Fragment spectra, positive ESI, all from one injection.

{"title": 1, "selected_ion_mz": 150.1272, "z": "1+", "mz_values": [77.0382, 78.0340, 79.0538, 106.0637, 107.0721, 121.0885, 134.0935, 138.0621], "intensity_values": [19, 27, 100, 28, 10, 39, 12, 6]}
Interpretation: Composition C10H16N+; not identified further. Estimated probability 0.97. Retention time: 17.3 min.
Peak assignments: m/z 77.0382 C6H5+ (C4H11N lost); m/z 78.0340 C5H4N+ (C5H12 lost); m/z 79.0538 C6H7+ (C4H9N lost); m/z 121.0885 C8H11N+•

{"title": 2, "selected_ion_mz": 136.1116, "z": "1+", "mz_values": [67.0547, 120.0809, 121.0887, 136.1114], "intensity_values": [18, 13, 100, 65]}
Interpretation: Composition C9H14N+; not identified further. Estimated probability 1.00. Retention time: 17.4 min.
Peak assignments: m/z 67.0547 C5H7+ (C4H7N lost); m/z 120.0809 C8H10N+ (CH4 lost); m/z 121.0887 C8H11N+•; m/z 136.1114 precursor

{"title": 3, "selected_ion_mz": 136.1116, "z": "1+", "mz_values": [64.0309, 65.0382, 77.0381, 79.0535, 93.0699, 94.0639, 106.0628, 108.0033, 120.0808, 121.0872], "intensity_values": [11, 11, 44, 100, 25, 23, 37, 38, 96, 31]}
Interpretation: Composition C9H14N+; not identified further. Estimated probability 1.00. Retention time: 17.4 min.
Peak assignments: m/z 64.0309 C5H4+•; m/z 65.0382 C5H5+ (C4H9N lost); m/z 77.0381 C6H5+ (C3H9N lost); m/z 79.0535 C6H7+ (C3H7N lost); m/z 93.0699 C7H9+ (C2H5N lost); m/z 120.0808 C8H10N+ (CH4 lost)

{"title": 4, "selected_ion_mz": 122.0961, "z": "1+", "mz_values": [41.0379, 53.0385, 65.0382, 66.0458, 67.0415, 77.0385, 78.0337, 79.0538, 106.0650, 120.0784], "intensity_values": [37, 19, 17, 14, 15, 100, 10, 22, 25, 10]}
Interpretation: C8H12N+; most likely C8H11N as [M+H]+. No structure assigned. Estimated probability 0.99. Retention time: 17.4 min.
Candidates for C8H11N [M+H]+, with the chance of each: 2,4,6-Trimethylpyridine, Cc1cc(C)nc(C)c1: 0.28; 2,3,6-trimethylpyridine, Cc1ccc(C)c(C)n1: 0.06; 2,3,5-Trimethylpyridine, Cc1cnc(C)c(C)c1: 0.04; none of these: 0.62
Peak assignments: m/z 41.0379 C3H5+ (C5H7N lost); m/z 53.0385 C4H5+ (C4H7N lost); m/z 65.0382 C5H5+ (C3H7N lost); m/z 77.0385 C6H5+ (C2H7N lost); m/z 78.0337 C5H4N+ (C3H8 lost); m/z 79.0538 C6H7+ (C2H5N lost); m/z 106.0650 C7H8N+ (CH4 lost)

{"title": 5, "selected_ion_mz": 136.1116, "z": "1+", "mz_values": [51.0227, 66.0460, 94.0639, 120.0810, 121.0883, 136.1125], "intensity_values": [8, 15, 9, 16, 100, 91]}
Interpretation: Composition C9H14N+; not identified further. Estimated probability 1.00. Retention time: 17.4 min.
Peak assignments: m/z 51.0227 C4H3+ (C5H11N lost); m/z 94.0639 C6H8N+ (C3H6 lost); m/z 120.0810 C8H10N+ (CH4 lost); m/z 121.0883 C8H11N+•; m/z 136.1125 precursor

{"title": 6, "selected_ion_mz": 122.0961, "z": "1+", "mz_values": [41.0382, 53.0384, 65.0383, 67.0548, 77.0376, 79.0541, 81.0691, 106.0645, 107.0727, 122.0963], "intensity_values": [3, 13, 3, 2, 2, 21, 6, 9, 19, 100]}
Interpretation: Composition C8H12N+; not identified further. Estimated probability 1.00. Retention time: 17.4 min.
Peak assignments: m/z 41.0382 C3H5+ (C5H7N lost); m/z 53.0384 C4H5+ (C4H7N lost); m/z 65.0383 C5H5+ (C3H7N lost); m/z 67.0548 C5H7+ (C3H5N lost); m/z 77.0376 C6H5+ (C2H7N lost); m/z 79.0541 C6H7+ (C2H5N lost); m/z 81.0691 C6H9+ (C2H3N lost); m/z 106.0645 C7H8N+ (CH4 lost); m/z 107.0727 C7H9N+•; m/z 122.0963 precursor

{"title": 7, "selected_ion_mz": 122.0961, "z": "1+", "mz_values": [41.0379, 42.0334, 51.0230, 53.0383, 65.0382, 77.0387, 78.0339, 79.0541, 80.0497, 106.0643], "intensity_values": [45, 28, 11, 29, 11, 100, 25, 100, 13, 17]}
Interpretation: C8H12N+; most likely C8H11N as [M+H]+. No structure assigned. Likely class: Pyridines and derivatives. Estimated probability 0.98. Retention time: 17.4 min.
Candidates for C8H11N [M+H]+, with the chance of each: 2,4,6-Trimethylpyridine, Cc1cc(C)nc(C)c1: 0.28; 2,3,6-trimethylpyridine, Cc1ccc(C)c(C)n1: 0.06; 2,3,5-Trimethylpyridine, Cc1cnc(C)c(C)c1: 0.04; none of these: 0.62
Peak assignments: m/z 41.0379 C3H5+ (C5H7N lost); m/z 42.0334 C2H4N+ (C6H8 lost); m/z 51.0230 C4H3+ (C4H9N lost); m/z 53.0383 C4H5+ (C4H7N lost); m/z 65.0382 C5H5+ (C3H7N lost); m/z 77.0387 C6H5+ (C2H7N lost); m/z 78.0339 C5H4N+ (C3H8 lost); m/z 79.0541 C6H7+ (C2H5N lost); m/z 80.0497 C5H6N+ (C3H6 lost); m/z 106.0643 C7H8N+ (CH4 lost)

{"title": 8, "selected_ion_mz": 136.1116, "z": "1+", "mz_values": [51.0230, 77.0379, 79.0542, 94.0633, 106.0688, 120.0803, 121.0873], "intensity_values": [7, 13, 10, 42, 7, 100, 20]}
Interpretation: Composition C9H14N+; not identified further. Estimated probability 1.00. Retention time: 17.4 min.
Candidates, with the chance of each: Trimethylphenylammonium, C[N+](C)(C)c1ccccc1 as [M]+: 0.17; N,N,4-trimethylaniline, Cc1ccc(N(C)C)cc1 as [M+H]+: 0.05; none of these: 0.78
Peak assignments: m/z 51.0230 C4H3+ (C5H11N lost); m/z 77.0379 C6H5+ (C3H9N lost); m/z 79.0542 C6H7+ (C3H7N lost); m/z 120.0803 C8H10N+ (CH4 lost); m/z 121.0873 C8H11N+•

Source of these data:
Sample origin: Aspergillus section Flavi
MS platform: Agilent Quadrupole Time-of-Flight LC/MS
Preparation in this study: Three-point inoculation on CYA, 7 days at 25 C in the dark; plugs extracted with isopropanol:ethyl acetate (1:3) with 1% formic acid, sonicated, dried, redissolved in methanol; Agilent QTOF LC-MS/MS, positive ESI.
This injection: medium: Czapek yeast agar (CYA); extract: isopropanol:ethyl acetate (1:3) with 1% formic acid; time: 7 days; material: agar culture plugs
Project: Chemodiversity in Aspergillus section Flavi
